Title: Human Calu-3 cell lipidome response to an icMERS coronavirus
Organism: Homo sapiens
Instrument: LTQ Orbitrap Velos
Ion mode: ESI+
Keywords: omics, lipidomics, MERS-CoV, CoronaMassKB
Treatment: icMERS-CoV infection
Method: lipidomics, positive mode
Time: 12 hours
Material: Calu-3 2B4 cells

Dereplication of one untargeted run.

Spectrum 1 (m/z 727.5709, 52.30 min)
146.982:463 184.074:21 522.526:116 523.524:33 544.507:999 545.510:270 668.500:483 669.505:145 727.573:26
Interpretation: Ion C39H81N2NaO6P+, likely [M+Na]+ of C39H81N2O6P; structure open.
Peak assignments: 146.982 C2H5NaO4P+; 522.526 C34H68NO2+; 668.500 C36H72NNaO6P+ loss of C3H9N; 727.573 precursor

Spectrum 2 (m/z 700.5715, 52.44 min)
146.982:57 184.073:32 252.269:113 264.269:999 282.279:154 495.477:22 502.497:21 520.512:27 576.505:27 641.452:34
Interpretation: [M+H]+ of HexCer 18:1;O2/16:0, C40H77NO8 (rule-based lipid annotation).
Peak assignments: 252.269 C17H34N+; 264.269 C18H34N+; 282.279 C18H36NO+

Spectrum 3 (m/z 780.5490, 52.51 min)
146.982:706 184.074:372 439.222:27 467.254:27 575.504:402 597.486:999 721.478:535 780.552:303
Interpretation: Ion C42H80NNaO8P+, likely [M+Na]+ of C42H80NO8P; structure open.
Peak assignments: 146.982 C2H5NaO4P+; 575.504 C37H67O4+; 721.478 C39H71NaO8P+ loss of C3H9N; 780.552 precursor

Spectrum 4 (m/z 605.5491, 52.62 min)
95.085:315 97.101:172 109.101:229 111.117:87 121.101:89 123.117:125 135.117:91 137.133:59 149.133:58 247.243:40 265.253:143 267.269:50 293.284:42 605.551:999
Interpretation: Composition C39H73O4+; not identified further.
Peak assignments: 95.085 C7H11+; 97.101 C7H13+; 109.101 C8H13+; 111.117 C8H15+; 121.101 C9H13+; 123.117 C9H15+; 135.117 C10H15+; 137.133 C10H17+; 149.133 C11H17+; 247.243 C18H31+; 265.253 C18H33O+; 267.269 C18H35O+; 293.284 C20H37O+; 605.551 precursor

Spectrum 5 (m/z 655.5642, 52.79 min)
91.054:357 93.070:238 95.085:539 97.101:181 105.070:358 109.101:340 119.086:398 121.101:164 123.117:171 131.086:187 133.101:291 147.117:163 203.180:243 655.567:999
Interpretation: Ion C43H75O4+, likely [M+H-H2O]+ of C43H76O5; structure open.
Peak assignments: 91.054 C7H7+; 93.070 C7H9+; 95.085 C7H11+; 97.101 C7H13+; 105.070 C8H9+; 109.101 C8H13+; 119.086 C9H11+; 121.101 C9H13+; 123.117 C9H15+; 131.086 C10H11+; 133.101 C10H13+; 147.117 C11H15+; 203.180 C15H23+; 655.567 precursor

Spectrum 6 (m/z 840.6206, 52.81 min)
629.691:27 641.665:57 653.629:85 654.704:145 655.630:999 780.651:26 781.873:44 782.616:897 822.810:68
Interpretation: No annotation.

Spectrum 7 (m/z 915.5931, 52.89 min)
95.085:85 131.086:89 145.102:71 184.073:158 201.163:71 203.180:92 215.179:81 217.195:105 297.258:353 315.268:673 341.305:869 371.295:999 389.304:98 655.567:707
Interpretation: Ion C49H88O13P+, likely [M+H]+ of C49H87O13P; structure open.
Peak assignments: 95.085 C7H11+; 131.086 C10H11+; 145.102 C11H13+; 184.073 C9H12O4+•; 201.163 C15H21+; 203.180 C15H23+; 215.179 C16H23+; 217.195 C16H25+; 297.258 C22H33+; 315.268 C22H35O+; 341.305 C21H41O3+; 371.295 C25H39O2+; 389.304 C25H41O3+; 655.567 C43H75O4+

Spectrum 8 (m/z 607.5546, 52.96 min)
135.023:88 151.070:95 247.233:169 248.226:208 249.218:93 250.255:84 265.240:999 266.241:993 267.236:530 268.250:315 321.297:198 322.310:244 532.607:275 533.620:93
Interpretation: Unassigned.

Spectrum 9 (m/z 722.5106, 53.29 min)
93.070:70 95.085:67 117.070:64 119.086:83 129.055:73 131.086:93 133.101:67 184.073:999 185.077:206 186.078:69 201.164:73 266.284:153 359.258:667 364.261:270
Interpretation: Composition C41H73NO7P+; not identified further. Likely class: Glycerophospholipids.
Peak assignments: 93.070 C7H9+; 95.085 C7H11+; 117.070 C9H9+; 119.086 C9H11+; 129.055 C6H9O3+; 131.086 C10H11+; 133.101 C10H13+; 184.073 C5H15NO4P+; 201.164 C15H21+; 266.284 C18H36N+; 359.258 C23H35O3+; 364.261 C18H39NO4P+

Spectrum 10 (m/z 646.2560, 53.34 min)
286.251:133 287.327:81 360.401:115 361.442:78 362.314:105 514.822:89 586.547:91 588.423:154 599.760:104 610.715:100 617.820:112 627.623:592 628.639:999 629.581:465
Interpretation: Not annotated.

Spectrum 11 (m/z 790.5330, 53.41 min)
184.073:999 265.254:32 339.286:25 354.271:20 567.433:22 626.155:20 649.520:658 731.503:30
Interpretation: Composition C45H77NO8P+; not identified further.
Peak assignments: 184.073 C5H15NO4P+; 649.520 C43H69O4+

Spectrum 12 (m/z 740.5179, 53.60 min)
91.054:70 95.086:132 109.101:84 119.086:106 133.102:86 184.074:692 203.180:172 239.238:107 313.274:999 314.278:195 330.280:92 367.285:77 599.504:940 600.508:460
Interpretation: Composition C41H75NO8P+; not identified further.
Peak assignments: 91.054 C7H7+; 95.086 C7H11+; 109.101 C8H13+; 119.086 C9H11+; 133.102 C10H13+; 184.074 C5H15NO4P+; 203.180 C15H23+; 239.238 C16H31O+; 313.274 C19H37O3+; 330.280 C22H36NO+; 367.285 C22H39O4+; 599.504 C39H67O4+
